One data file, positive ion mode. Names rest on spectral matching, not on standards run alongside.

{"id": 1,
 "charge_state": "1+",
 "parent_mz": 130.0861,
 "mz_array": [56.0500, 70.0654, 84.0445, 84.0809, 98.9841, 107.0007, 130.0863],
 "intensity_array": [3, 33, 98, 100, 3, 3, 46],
 "assignment": ["", "C4H8N+", "C4H6NO+", "C5H10N+", "", "", "C6H12NO2+ (precursor)"]}
Assignment: Ion formula C6H12NO2+; adduct and structure open. Confidence 1.00. Observed at 0.3 min.

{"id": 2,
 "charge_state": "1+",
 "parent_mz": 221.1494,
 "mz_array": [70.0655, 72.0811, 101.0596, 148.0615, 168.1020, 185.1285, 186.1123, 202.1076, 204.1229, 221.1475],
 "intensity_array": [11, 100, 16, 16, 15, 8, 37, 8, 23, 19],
 "assignment": ["C4H8N+", "C4H10N+", "C5H9O2+", "C5H10NO4+", "C9H14NO2+", "C9H17N2O2+", "C9H16NO3+", "", "C9H18NO4+", "C9H21N2O4+ (precursor)"]}
Assignment: Ion formula C9H21N2O4+; adduct and structure open. Confidence 0.99. Observed at 0.3 min.

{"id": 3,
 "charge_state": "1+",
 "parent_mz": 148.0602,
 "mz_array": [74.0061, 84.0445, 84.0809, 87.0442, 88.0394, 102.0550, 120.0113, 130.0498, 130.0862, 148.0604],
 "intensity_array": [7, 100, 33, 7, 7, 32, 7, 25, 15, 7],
 "assignment": ["", "C4H6NO+", "", "", "", "C4H8NO2+", "", "C5H8NO3+", "", "C5H10NO4+ (precursor)"]}
Assignment: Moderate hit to glutamic acid, NC(CCC(=O)O)C(=O)O; C5H9NO4 as [M+H]+. The formula is firmer than the structure. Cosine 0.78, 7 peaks. Co-elutes with scan 2, which gives this ion as a fragment: possibly formed in the source. Observed at 0.3 min.

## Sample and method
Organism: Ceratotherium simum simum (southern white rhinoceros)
Mass spectrometer: Q Exactive
Study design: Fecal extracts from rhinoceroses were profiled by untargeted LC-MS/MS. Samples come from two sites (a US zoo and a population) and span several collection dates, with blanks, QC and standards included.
Sample metadata: method: C18 reverse phase, positive ESI, Q Exactive; latitude and longitude as deposited: 32.88 N, 117.23 W; extract: methanol-water (1:1); sex: female; material: feces; setting: zoo; health: healthy
Project: SD Zoo - Rhino fecal samples 2019
